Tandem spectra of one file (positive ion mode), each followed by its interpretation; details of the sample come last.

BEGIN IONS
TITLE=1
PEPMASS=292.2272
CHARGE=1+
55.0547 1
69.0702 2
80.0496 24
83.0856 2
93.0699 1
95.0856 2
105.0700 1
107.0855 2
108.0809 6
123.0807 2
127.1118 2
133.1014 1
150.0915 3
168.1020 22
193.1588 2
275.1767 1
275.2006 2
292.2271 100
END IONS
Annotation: The ion is C18H30NO2+. Estimated probability 0.99. Eluted at 3.6 min.
Peaks: 292.2271 C18H30NO2+ (precursor); 275.2006 C18H27O2+ (loss of NH3); 193.1588 C13H21O+ (loss of C5H9NO); 168.1020 C9H14NO2+ (loss of C9H16); 150.0915 C9H12NO+ (loss of C9H18O); 133.1014 C10H13+ (loss of C8H17NO2); 127.1118 C8H15O+ (loss of C10H15NO); 123.0807 C8H11O+ (loss of C10H19NO); 108.0809 C7H10N+ (loss of C11H20O2); 107.0855 C8H11+ (loss of C10H19NO2); 105.0700 C8H9+ (loss of C10H21NO2); 95.0856 C7H11+ (loss of C11H19NO2); 93.0699 C7H9+ (loss of C11H21NO2); 83.0856 C6H11+; 80.0496 C5H6N+; 69.0702 C5H9+; 55.0547 C4H7+

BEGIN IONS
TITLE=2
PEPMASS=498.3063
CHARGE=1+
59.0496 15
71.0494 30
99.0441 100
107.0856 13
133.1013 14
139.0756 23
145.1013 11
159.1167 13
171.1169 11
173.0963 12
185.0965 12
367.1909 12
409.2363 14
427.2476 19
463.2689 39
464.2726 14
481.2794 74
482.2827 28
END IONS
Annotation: Likely formula C26H40O8 ([M+NH4]+, ion C26H44NO8+). Estimated probability 0.87. Eluted at 3.6 min.
Peaks: 481.2794 C26H41O8+ (loss of NH3); 463.2689 C26H39O7+ (loss of H2O + NH3); 427.2476 C26H35O5+ (loss of H9NO3); 367.1909 C23H27O4+ (loss of C3H17NO4); 185.0965 C13H13O+; 173.0963 C12H13O+; 171.1169 C13H15+; 159.1167 C12H15+; 145.1013 C11H13+; 139.0756 C8H11O2+; 133.1013 C10H13+; 107.0856 C8H11+; 99.0441 C5H7O2+; 71.0494 C4H7O+; 59.0496 C3H7O+

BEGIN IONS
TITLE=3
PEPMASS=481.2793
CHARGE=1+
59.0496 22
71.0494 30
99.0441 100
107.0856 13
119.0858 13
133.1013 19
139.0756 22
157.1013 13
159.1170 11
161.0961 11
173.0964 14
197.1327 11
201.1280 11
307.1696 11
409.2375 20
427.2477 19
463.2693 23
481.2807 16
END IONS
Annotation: Tentative composition C26H41O8+. Estimated probability 0.84. Eluted at 3.6 min.
Peaks: 481.2807 C26H41O8+ (precursor); 463.2693 C26H39O7+ (loss of H2O); 427.2477 C26H35O5+ (loss of 3 H2O); 409.2375 C26H33O4+ (loss of H8O4); 201.1280 C14H17O+; 197.1327 C15H17+; 173.0964 C12H13O+; 161.0961 C11H13O+; 159.1170 C12H15+; 157.1013 C12H13+; 139.0756 C8H11O2+; 133.1013 C10H13+; 119.0858 C9H11+; 107.0856 C8H11+; 99.0441 C5H7O2+; 71.0494 C4H7O+; 59.0496 C3H7O+

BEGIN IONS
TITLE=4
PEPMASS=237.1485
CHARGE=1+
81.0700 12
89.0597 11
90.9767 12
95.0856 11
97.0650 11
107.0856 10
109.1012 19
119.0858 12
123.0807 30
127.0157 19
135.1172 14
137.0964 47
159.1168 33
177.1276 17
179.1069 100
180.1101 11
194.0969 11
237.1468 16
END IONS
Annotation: The ion is C14H21O3+. Estimated probability 1.00. Eluted at 3.7 min.
Peaks: 237.1468 C14H21O3+ (precursor); 179.1069 C11H15O2+ (loss of C3H6O); 177.1276 C12H17O+ (loss of C2H4O2); 159.1168 C12H15+ (loss of C2H6O3); 137.0964 C9H13O+ (loss of C5H8O2); 135.1172 C10H15+ (loss of C4H6O3); 123.0807 C8H11O+ (loss of C6H10O2); 119.0858 C9H11+ (loss of C5H10O3); 109.1012 C8H13+ (loss of C6H8O3); 107.0856 C8H11+ (loss of C6H10O3); 97.0650 C6H9O+ (loss of C8H12O2); 95.0856 C7H11+ (loss of C7H10O3); 81.0700 C6H9+ (loss of C8H12O3)

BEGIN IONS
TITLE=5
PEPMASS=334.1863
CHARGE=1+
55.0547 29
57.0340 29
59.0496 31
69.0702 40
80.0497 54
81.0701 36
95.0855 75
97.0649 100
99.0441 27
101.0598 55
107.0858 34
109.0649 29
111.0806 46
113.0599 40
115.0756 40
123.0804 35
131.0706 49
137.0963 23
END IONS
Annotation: The ion is C15H28NO7+. Estimated probability 0.98. Eluted at 3.7 min.
Peaks: 137.0963 C9H13O+ (loss of C6H15NO6); 131.0706 C6H11O3+; 123.0804 C8H11O+; 115.0756 C6H11O2+; 113.0599 C6H9O2+; 111.0806 C7H11O+; 109.0649 C7H9O+; 107.0858 C8H11+; 101.0598 C5H9O2+; 99.0441 C5H7O2+; 97.0649 C6H9O+; 95.0855 C7H11+; 81.0701 C6H9+; 69.0702 C5H9+; 59.0496 C3H7O+; 57.0340 C3H5O+; 55.0547 C4H7+

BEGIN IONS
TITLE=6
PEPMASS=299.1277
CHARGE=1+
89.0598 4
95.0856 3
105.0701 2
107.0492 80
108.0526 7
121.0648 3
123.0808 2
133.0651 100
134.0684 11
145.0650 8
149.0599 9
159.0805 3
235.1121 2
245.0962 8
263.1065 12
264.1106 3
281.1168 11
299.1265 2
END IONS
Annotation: Neutral formula C18H18O4 ([M+H]+); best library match Enterolactone, SMILES O=C1OCC(Cc2cccc(O)c2)C1Cc1cccc(O)c1. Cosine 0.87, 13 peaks. Eluted at 3.8 min.
Peaks: 299.1265 C18H19O4+ (precursor); 281.1168 C18H17O3+ (loss of H2O); 263.1065 C18H15O2+ (loss of 2 H2O); 245.0962 C18H13O+ (loss of 3 H2O); 235.1121 C17H15O+ (loss of CH2O2 + H2O); 159.0805 C11H11O+ (loss of C7H8O3); 149.0599 C9H9O2+ (loss of C9H10O2); 145.0650 C10H9O+ (loss of C8H10O3); 133.0651 C9H9O+ (loss of C9H10O3); 121.0648 C8H9O+ (loss of C10H10O3); 107.0492 C7H7O+ (piece *Cc1cccc(O)c1); 105.0701 C8H9+ (loss of C10H10O4)

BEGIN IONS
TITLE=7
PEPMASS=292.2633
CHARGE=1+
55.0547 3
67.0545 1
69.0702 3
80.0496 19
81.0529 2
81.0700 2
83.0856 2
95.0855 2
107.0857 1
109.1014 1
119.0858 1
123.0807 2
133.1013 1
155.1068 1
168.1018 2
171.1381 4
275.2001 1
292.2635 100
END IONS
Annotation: The ion is C19H34NO+. Estimated probability 0.94. Eluted at 3.8 min.
Peaks: 292.2635 C19H34NO+ (precursor); 133.1013 C10H13+ (loss of C9H21NO); 123.0807 C8H11O+ (loss of C11H23N); 119.0858 C9H11+ (loss of C10H23NO); 109.1014 C8H13+ (loss of C11H21NO); 107.0857 C8H11+ (loss of C11H23NO); 95.0855 C7H11+ (loss of C12H23NO); 83.0856 C6H11+; 81.0700 C6H9+; 80.0496 C5H6N+; 69.0702 C5H9+; 67.0545 C5H7+; 55.0547 C4H7+

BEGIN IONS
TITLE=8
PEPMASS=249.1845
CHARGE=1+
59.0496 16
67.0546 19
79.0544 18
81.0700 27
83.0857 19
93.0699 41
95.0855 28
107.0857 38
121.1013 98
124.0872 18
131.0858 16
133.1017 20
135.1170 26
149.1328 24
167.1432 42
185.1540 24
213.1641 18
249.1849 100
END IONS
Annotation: The ion is C16H25O2+. Estimated probability 0.99. Eluted at 3.9 min.
Peaks: 249.1849 C16H25O2+ (precursor); 213.1641 C16H21+ (loss of 2 H2O); 185.1540 C11H21O2+ (loss of C5H4); 167.1432 C11H19O+ (loss of C5H6O); 149.1328 C11H17+ (loss of C5H8O2); 135.1170 C10H15+ (loss of C6H10O2); 133.1017 C10H13+ (loss of C6H12O2); 131.0858 C10H11+ (loss of C6H14O2); 121.1013 C9H13+ (loss of C7H12O2); 107.0857 C8H11+ (loss of C8H14O2); 95.0855 C7H11+ (loss of C9H14O2); 93.0699 C7H9+ (loss of C9H16O2); 83.0857 C6H11+ (loss of C10H14O2); 81.0700 C6H9+ (loss of C10H16O2); 79.0544 C6H7+ (loss of C10H18O2); 67.0546 C5H7+ (loss of C11H18O2); 59.0496 C3H7O+ (loss of C13H18O)

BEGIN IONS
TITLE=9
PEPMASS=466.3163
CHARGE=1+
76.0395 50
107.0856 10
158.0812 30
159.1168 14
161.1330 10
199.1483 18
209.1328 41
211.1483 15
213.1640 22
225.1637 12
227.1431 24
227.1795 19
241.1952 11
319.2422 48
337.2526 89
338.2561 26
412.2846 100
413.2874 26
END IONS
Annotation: C26H43NO6, seen as [M+H]+. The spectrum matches glycocholic acid, CC(CCC(=O)NCC(=O)O)C1CCC2C3C(O)CC4CC(O)CCC4(C)C3CC(O)C12C (MSI level 2). Eluted at 3.9 min.
Peaks: 412.2846 C26H38NO3+ (loss of 3 H2O); 337.2526 C24H33O+ (loss of C2H11NO5); 319.2422 C24H31+ (loss of C2H13NO6); 241.1952 C18H25+; 227.1795 C17H23+; 227.1431 C16H19O+; 225.1637 C17H21+; 213.1640 C16H21+; 211.1483 C16H19+; 209.1328 C16H17+; 199.1483 C15H19+; 161.1330 C12H17+; 159.1168 C12H15+; 158.0812 C7H12NO3+ (piece *C(C)CCC(=O)NCC(=O)O); 107.0856 C8H11+; 76.0395 C2H6NO2+

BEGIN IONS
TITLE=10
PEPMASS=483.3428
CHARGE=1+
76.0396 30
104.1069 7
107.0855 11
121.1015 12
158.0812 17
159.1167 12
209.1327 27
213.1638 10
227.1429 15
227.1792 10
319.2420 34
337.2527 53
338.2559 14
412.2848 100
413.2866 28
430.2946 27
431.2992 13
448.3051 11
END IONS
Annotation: Level 3: C26H43NO6 | [M+NH4]+ | glycocholic acid or isomer | CC(CCC(=O)NCC(=O)O)C1CCC2C3C(O)CC4CC(O)CCC4(C)C3CC(O)C12C. Eluted at 3.9 min.
Peaks: 430.2946 C26H40NO4+ (loss of 2 H2O + NH3); 412.2848 C26H38NO3+ (loss of H9NO3); 337.2527 C24H33O+ (loss of C2H14N2O5); 319.2420 C24H31+ (loss of C2H16N2O6); 227.1792 C17H23+; 227.1429 C16H19O+; 213.1638 C16H21+; 209.1327 C16H17+; 159.1167 C12H15+; 158.0812 C7H12NO3+; 121.1015 C9H13+; 107.0855 C8H11+; 76.0396 C2H6NO2+

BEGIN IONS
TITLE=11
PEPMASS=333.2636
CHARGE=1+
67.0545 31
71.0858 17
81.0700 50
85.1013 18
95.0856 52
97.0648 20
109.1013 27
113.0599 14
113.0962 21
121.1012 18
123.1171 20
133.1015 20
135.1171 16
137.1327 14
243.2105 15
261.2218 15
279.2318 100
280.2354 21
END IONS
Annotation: Likely formula C18H36O5 ([M+H]+, ion C18H37O5+). Estimated probability 0.96. Eluted at 4.0 min.
Peaks: 279.2318 C18H31O2+ (loss of 3 H2O); 261.2218 C18H29O+ (loss of H8O4); 243.2105 C18H27+ (loss of H10O5); 137.1327 C10H17+ (loss of C8H20O5); 135.1171 C10H15+ (loss of C8H22O5); 133.1015 C10H13+; 123.1171 C9H15+; 121.1012 C9H13+; 113.0962 C7H13O+; 113.0599 C6H9O2+; 109.1013 C8H13+; 97.0648 C6H9O+; 95.0856 C7H11+; 85.1013 C6H13+; 81.0700 C6H9+; 71.0858 C5H11+; 67.0545 C5H7+
Chance of each structure for C18H36O5 [M+H]+: 0.05 CCCCCC(O)C(O)CC(O)CCCCCCCCC(=O)O (in silico); 0.04 9,10,13-trihydroxystearic acid, CCCCCC(O)CCC(O)C(O)CCCCCCCC(=O)O; 0.03 9,12,13-trihydroxyoctadecanoic acid, CCCCCC(O)C(O)CCC(O)CCCCCCCC(=O)O (in silico); 0.88 other

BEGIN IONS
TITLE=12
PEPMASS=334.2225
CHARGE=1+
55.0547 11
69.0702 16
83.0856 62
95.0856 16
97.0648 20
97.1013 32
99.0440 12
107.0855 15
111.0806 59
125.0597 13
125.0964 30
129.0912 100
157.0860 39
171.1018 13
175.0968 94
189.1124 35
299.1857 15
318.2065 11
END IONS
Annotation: Likely formula C16H28O6 ([M+NH4]+, ion C16H32NO6+). Estimated probability 0.96. Eluted at 4.1 min.
Peaks: 299.1857 C16H27O5+ (loss of H2O + NH3); 189.1124 C9H17O4+ (loss of C7H15NO2); 175.0968 C8H15O4+ (loss of C8H17NO2); 171.1018 C9H15O3+ (loss of C7H17NO3); 157.0860 C8H13O3+ (loss of C8H19NO3); 129.0912 C7H13O2+; 125.0964 C8H13O+; 125.0597 C7H9O2+; 111.0806 C7H11O+; 107.0855 C8H11+; 99.0440 C5H7O2+; 97.1013 C7H13+; 97.0648 C6H9O+; 95.0856 C7H11+; 83.0856 C6H11+; 69.0702 C5H9+; 55.0547 C4H7+

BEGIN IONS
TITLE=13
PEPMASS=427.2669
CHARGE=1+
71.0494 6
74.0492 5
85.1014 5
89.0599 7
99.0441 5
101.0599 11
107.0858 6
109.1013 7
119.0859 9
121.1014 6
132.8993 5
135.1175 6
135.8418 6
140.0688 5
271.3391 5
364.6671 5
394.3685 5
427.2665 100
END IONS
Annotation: Likely formula C21H40O7 ([M+Na]+, ion C21H40NaO7+). Another ion of the same compound would help confirm this. Estimated probability 0.91. Eluted at 4.2 min.
Peaks: 427.2665 C21H40NaO7+ (precursor); 135.1175 C10H15+; 121.1014 C9H13+; 119.0859 C9H11+; 109.1013 C8H13+; 107.0858 C8H11+; 101.0599 C5H9O2+; 99.0441 C5H7O2+; 89.0599 C4H9O2+; 85.1014 C6H13+; 71.0494 C4H7O+

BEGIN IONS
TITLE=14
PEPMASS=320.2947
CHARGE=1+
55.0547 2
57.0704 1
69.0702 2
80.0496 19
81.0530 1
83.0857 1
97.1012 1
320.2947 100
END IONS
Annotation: Likely formula C21H38NO ([M]+, ion C21H38NO+). Estimated probability 0.85. Eluted at 4.2 min.
Peaks: 320.2947 C21H38NO+ (precursor); 97.1012 C7H13+; 83.0857 C6H11+; 80.0496 C5H6N+; 69.0702 C5H9+; 55.0547 C4H7+
Chance of each structure for C21H38NO [M]+: 0.16 16-pyridin-1-ium-1-ylhexadecan-1-ol, OCCCCCCCCCCCCCCCC[n+]1ccccc1; 0.84 other

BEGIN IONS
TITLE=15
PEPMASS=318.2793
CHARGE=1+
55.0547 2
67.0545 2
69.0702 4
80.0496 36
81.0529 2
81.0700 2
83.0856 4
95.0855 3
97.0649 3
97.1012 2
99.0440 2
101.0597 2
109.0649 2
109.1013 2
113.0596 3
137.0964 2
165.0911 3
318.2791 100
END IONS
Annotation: The ion is C21H36NO+. Estimated probability 0.97. Eluted at 4.4 min.
Peaks: 318.2791 C21H36NO+ (precursor); 137.0964 C9H13O+ (loss of C12H23N); 109.1013 C8H13+; 109.0649 C7H9O+; 97.1012 C7H13+; 97.0649 C6H9O+; 95.0855 C7H11+; 83.0856 C6H11+; 81.0700 C6H9+; 80.0496 C5H6N+; 69.0702 C5H9+; 67.0545 C5H7+; 55.0547 C4H7+
Chance of each structure for C21H36NO [M]+: 0.06 16-pyridin-1-ium-1-ylhexadecanal, O=CCCCCCCCCCCCCCCC[n+]1ccccc1; 0.05 CC(=O)CCCCCCCCCCCCCC[n+]1ccccc1 (in silico); 0.89 other

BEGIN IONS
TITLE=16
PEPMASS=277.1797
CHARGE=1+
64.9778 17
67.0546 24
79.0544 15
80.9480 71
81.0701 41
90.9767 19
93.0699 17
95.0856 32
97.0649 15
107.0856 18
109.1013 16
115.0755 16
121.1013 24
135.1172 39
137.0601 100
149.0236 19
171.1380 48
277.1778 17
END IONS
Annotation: The ion is C17H25O3+. Estimated probability 0.91. Eluted at 4.4 min.
Peaks: 277.1778 C17H25O3+ (precursor); 171.1380 C10H19O2+ (loss of C7H6O); 149.0236 C8H5O3+ (loss of C9H20); 137.0601 C8H9O2+ (loss of C9H16O); 135.1172 C10H15+ (loss of C7H10O3); 121.1013 C9H13+ (loss of C8H12O3); 115.0755 C6H11O2+ (loss of C11H14O); 109.1013 C8H13+ (loss of C9H12O3); 107.0856 C8H11+ (loss of C9H14O3); 97.0649 C6H9O+ (loss of C11H16O2); 95.0856 C7H11+ (loss of C10H14O3); 93.0699 C7H9+ (loss of C10H16O3); 81.0701 C6H9+ (loss of C11H16O3); 79.0544 C6H7+ (loss of C11H18O3); 67.0546 C5H7+

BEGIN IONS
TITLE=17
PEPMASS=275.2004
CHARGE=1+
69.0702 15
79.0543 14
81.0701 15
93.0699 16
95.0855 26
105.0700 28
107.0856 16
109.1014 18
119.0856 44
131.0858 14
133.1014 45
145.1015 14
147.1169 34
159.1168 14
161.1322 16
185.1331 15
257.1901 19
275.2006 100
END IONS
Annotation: The ion is C18H27O2+. Estimated probability 1.00. Eluted at 4.5 min.
Peaks: 275.2006 C18H27O2+ (precursor); 257.1901 C18H25O+ (loss of H2O); 185.1331 C14H17+ (loss of C4H10O2); 161.1322 C12H17+ (loss of C6H10O2); 159.1168 C12H15+ (loss of C6H12O2); 147.1169 C11H15+ (loss of C7H12O2); 145.1015 C11H13+ (loss of C7H14O2); 133.1014 C10H13+ (loss of C8H14O2); 131.0858 C10H11+ (loss of C8H16O2); 119.0856 C9H11+ (loss of C9H16O2); 109.1014 C8H13+ (loss of C10H14O2); 107.0856 C8H11+ (loss of C10H16O2); 105.0700 C8H9+ (loss of C10H18O2); 95.0855 C7H11+ (loss of C11H16O2); 93.0699 C7H9+ (loss of C11H18O2); 81.0701 C6H9+ (loss of C12H18O2); 79.0543 C6H7+ (loss of C12H20O2); 69.0702 C5H9+

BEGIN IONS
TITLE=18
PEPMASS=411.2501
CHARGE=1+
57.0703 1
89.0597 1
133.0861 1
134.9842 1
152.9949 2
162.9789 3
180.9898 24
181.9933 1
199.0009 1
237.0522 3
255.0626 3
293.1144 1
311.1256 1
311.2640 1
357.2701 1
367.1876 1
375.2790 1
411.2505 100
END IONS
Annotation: Likely formula C24H36O4 ([M+Na]+, ion C24H36NaO4+). Class: Steroids and steroid derivatives. Another ion of the same compound would help confirm this. Estimated probability 0.92. Eluted at 4.8 min.
Peaks: 411.2505 C24H36NaO4+ (precursor); 311.1256 C17H20NaO4+ (loss of C7H16); 255.0626 C13H12NaO4+ (loss of C11H24)

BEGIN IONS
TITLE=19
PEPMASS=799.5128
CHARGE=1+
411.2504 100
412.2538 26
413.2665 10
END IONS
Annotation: The ion is C48H72NaO8+. Estimated probability 1.00. Eluted at 4.8 min.
Peaks: 413.2665 C24H38NaO4+; 411.2504 C24H36NaO4+

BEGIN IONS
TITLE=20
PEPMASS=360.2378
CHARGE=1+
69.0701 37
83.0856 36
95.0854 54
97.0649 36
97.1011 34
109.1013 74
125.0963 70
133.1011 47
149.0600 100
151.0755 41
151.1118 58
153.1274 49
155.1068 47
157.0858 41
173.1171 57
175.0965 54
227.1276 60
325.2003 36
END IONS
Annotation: Tentative composition C18H34NO6+. Estimated probability 0.77. Eluted at 5.0 min.
Peaks: 325.2003 C18H29O5+ (loss of H2O + NH3); 227.1276 C12H19O4+ (loss of C6H15NO2); 175.0965 C8H15O4+ (loss of C10H19NO2); 173.1171 C9H17O3+ (loss of C9H17NO3); 157.0858 C8H13O3+; 155.1068 C9H15O2+; 153.1274 C10H17O+; 151.1118 C10H15O+; 151.0755 C9H11O2+; 149.0600 C9H9O2+; 133.1011 C10H13+; 125.0963 C8H13O+; 109.1013 C8H13+; 97.1011 C7H13+; 97.0649 C6H9O+; 95.0854 C7H11+; 83.0856 C6H11+; 69.0701 C5H9+

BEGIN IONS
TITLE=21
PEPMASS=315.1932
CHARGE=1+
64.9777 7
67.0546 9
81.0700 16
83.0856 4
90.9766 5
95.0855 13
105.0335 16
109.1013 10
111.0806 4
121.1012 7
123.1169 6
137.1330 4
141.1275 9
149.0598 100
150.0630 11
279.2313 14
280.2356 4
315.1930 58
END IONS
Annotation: The ion is C18H28NaO3+. Another ion of the same compound would help confirm this. Estimated probability 0.98. Eluted at 5.3 min.
Peaks: 315.1930 C18H28NaO3+ (precursor); 149.0598 C9H9O2+ (loss of C9H19NaO); 141.1275 C9H17O+ (loss of C9H11NaO2); 123.1169 C9H15+ (loss of C9H13NaO3); 121.1012 C9H13+ (loss of C9H15NaO3); 111.0806 C7H11O+; 109.1013 C8H13+; 105.0335 C7H5O+; 95.0855 C7H11+; 81.0700 C6H9+; 67.0546 C5H7+

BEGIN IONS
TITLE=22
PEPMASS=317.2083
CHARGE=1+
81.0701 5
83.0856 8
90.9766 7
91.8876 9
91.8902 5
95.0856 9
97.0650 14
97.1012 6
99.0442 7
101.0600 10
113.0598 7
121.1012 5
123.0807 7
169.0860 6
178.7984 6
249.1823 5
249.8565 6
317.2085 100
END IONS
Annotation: The ion is C18H30NaO3+. Another ion of the same compound would help confirm this. Estimated probability 0.94. Eluted at 5.4 min.
Peaks: 317.2085 C18H30NaO3+ (precursor); 249.1823 C14H26NaO2+ (loss of C4H4O); 169.0860 C9H13O3+ (loss of C9H17Na); 123.0807 C8H11O+ (loss of C10H19NaO2); 121.1012 C9H13+ (loss of C9H17NaO3); 113.0598 C6H9O2+; 101.0600 C5H9O2+; 99.0442 C5H7O2+; 97.1012 C7H13+; 97.0650 C6H9O+; 95.0856 C7H11+; 83.0856 C6H11+; 81.0701 C6H9+

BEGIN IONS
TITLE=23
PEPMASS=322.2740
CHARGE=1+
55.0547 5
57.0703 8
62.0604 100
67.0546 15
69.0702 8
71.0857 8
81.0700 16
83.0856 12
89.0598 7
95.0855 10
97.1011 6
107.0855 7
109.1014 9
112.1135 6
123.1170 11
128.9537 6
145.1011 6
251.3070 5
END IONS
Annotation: Level 3: NAE 18:3 | C20H35NO2 | [M+H]+. Eluted at 5.6 min.
Peaks: 145.1011 C11H13+ (loss of C9H23NO2); 123.1170 C9H15+ (loss of C11H21NO2); 109.1014 C8H13+; 107.0855 C8H11+; 97.1011 C7H13+; 95.0855 C7H11+; 83.0856 C6H11+; 81.0700 C6H9+; 71.0857 C5H11+; 69.0702 C5H9+; 67.0546 C5H7+; 62.0604 C2H8NO+; 57.0703 C4H9+; 55.0547 C4H7+

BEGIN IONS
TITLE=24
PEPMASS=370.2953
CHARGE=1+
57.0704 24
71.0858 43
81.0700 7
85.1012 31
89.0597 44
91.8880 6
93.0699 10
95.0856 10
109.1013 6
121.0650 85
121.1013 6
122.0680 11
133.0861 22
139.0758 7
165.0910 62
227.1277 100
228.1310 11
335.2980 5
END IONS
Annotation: Likely formula C21H36O4 ([M+NH4]+, ion C21H40NO4+). Estimated probability 0.96. Eluted at 5.9 min.
Peaks: 227.1277 C12H19O4+ (loss of C9H21N); 165.0910 C10H13O2+; 139.0758 C8H11O2+; 121.1013 C9H13+; 121.0650 C8H9O+; 109.1013 C8H13+; 95.0856 C7H11+; 93.0699 C7H9+; 85.1012 C6H13+; 81.0700 C6H9+; 71.0858 C5H11+; 57.0704 C4H9+
Chance of each structure for C21H36O4 [M+NH4]+: 0.30 CCCCCCC(C)(C)c1ccc(OCCOCCOCCO)cc1; 0.70 other

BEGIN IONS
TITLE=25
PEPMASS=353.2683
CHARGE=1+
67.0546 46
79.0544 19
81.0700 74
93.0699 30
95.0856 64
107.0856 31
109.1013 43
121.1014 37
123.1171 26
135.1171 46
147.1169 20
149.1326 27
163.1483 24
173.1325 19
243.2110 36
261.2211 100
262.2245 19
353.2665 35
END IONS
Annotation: Lipid MG 18:3 (C21H36O4, [M+H]+); chains and positions are not fixed. Estimated probability 0.93. Eluted at 6.0 min.
Peaks: 353.2665 C21H37O4+ (precursor); 261.2211 C18H29O+ (loss of C3H8O3); 243.2110 C18H27+ (loss of C3H10O4); 173.1325 C13H17+ (loss of C8H20O4); 163.1483 C12H19+ (loss of C9H18O4); 149.1326 C11H17+; 147.1169 C11H15+; 135.1171 C10H15+; 123.1171 C9H15+; 121.1014 C9H13+; 109.1013 C8H13+; 107.0856 C8H11+; 95.0856 C7H11+; 93.0699 C7H9+; 81.0700 C6H9+; 79.0544 C6H7+; 67.0546 C5H7+

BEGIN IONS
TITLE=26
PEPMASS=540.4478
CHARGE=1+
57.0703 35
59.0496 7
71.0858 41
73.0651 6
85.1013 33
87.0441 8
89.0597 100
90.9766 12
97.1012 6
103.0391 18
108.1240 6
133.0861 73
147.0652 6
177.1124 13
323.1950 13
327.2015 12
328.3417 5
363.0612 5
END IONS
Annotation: Likely formula C28H58O8 ([M+NH4]+, ion C28H62NO8+). Estimated probability 0.97. Eluted at 6.3 min.
Peaks: 327.2015 C14H31O8+; 147.0652 C6H11O4+; 103.0391 C4H7O3+; 97.1012 C7H13+; 87.0441 C4H7O2+; 85.1013 C6H13+; 73.0651 C4H9O+; 71.0858 C5H11+; 59.0496 C3H7O+; 57.0703 C4H9+
Chance of each structure for C28H58O8 [M+NH4]+: 0.48 CCCCCCCCCCCCCCOCCOCCOCCOCCOCCOCCOCCO; 0.52 other

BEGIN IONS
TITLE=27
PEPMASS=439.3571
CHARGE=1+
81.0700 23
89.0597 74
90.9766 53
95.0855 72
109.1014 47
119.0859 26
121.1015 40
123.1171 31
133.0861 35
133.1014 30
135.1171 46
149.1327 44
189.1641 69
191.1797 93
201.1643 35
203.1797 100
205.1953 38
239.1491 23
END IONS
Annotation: The ion is C30H47O2+. Estimated probability 1.00. Eluted at 6.5 min.
Peaks: 205.1953 C15H25+; 203.1797 C15H23+; 201.1643 C15H21+; 191.1797 C14H23+; 189.1641 C14H21+; 149.1327 C11H17+; 135.1171 C10H15+; 133.1014 C10H13+; 123.1171 C9H15+; 121.1015 C9H13+; 119.0859 C9H11+; 109.1014 C8H13+; 95.0855 C7H11+; 81.0700 C6H9+

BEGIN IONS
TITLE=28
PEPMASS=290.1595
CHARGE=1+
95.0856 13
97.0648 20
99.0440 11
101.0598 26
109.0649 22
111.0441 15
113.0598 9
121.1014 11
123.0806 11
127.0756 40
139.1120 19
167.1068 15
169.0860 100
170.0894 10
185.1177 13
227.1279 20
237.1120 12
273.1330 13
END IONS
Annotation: The ion is C13H24NO6+. Estimated probability 0.98. Eluted at 7.0 min.
Peaks: 273.1330 C13H21O6+ (loss of NH3); 237.1120 C13H17O4+ (loss of 2 H2O + NH3); 227.1279 C12H19O4+ (loss of CH5NO2); 185.1177 C10H17O3+ (loss of C3H7NO3); 169.0860 C9H13O3+ (loss of C4H11NO3); 167.1068 C10H15O2+ (loss of C3H9NO4); 139.1120 C9H15O+ (loss of C4H9NO5); 127.0756 C7H11O2+ (loss of C6H13NO4); 123.0806 C8H11O+ (loss of C5H13NO5); 121.1014 C9H13+ (loss of C4H11NO6); 113.0598 C6H9O2+ (loss of C7H15NO4); 111.0441 C6H7O2+ (loss of C7H17NO4); 109.0649 C7H9O+ (loss of C6H15NO5); 101.0598 C5H9O2+ (loss of C8H15NO4); 99.0440 C5H7O2+ (loss of C8H17NO4); 97.0648 C6H9O+ (loss of C7H15NO5); 95.0856 C7H11+ (loss of C6H13NO6)

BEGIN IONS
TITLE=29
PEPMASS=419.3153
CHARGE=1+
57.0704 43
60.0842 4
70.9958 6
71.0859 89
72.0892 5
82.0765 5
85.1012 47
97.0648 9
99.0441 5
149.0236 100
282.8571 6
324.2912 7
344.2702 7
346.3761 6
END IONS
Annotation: Formula C26H42O4 ([M+H]+), rings plus double bonds: 6. No structure assigned. Eluted at 7.7 min.
Peaks: 149.0236 C8H5O3+; 99.0441 C5H7O2+; 97.0648 C6H9O+; 85.1012 C6H13+; 71.0859 C5H11+; 57.0704 C4H9+

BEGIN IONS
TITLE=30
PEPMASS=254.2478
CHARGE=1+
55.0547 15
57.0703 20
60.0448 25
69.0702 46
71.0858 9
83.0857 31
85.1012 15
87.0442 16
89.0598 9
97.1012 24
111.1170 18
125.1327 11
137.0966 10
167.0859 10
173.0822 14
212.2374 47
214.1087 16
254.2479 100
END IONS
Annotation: The ion is C16H32NO+. Estimated probability 0.99. Eluted at 8.2 min.
Peaks: 254.2479 C16H32NO+ (precursor); 212.2374 C14H30N+ (loss of C2H2O); 137.0966 C9H13O+ (loss of C7H19N); 125.1327 C9H17+ (loss of C7H15NO); 111.1170 C8H15+ (loss of C8H17NO); 97.1012 C7H13+ (loss of C9H19NO); 85.1012 C6H13+ (loss of C10H19NO); 83.0857 C6H11+ (loss of C10H21NO); 71.0858 C5H11+ (loss of C11H21NO); 69.0702 C5H9+ (loss of C11H23NO); 60.0448 C2H6NO+ (loss of C14H26); 57.0703 C4H9+ (loss of C12H23NO); 55.0547 C4H7+ (loss of C12H25NO)
Chance of each structure: 0.20 N-(3-hydroxytetradecan-2-yl)acetamide, CCCCCCCCCCCC(O)C(C)NC(C)=O as [M+H-H2O]+; 0.06 N-[(Z)-tetradec-9-enyl]acetamide, CCCCC=CCCCCCCCCNC(C)=O as [M+H]+; 0.74 other

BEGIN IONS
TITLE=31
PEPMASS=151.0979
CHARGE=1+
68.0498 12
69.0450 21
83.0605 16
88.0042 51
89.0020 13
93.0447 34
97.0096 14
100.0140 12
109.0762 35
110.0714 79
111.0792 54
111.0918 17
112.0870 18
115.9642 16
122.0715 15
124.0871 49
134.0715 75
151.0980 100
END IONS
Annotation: The ion is C7H11N4+. Estimated probability 0.98. Eluted at 8.2 min.
Peaks: 151.0980 C7H11N4+ (precursor); 134.0715 C7H8N3+ (loss of NH3); 124.0871 C6H10N3+ (loss of HCN); 122.0715 C6H8N3+ (loss of CH3N); 112.0870 C5H10N3+ (loss of C2HN); 111.0918 C6H11N2+ (loss of CN2); 110.0714 C5H8N3+ (loss of C2H3N); 109.0762 C6H9N2+ (loss of CH2N2); 93.0447 C5H5N2+ (loss of C2H6N2); 83.0605 C4H7N2+ (loss of C3H4N2); 69.0450 C3H5N2+ (loss of C4H6N2); 68.0498 C4H6N+ (loss of C3H5N3)
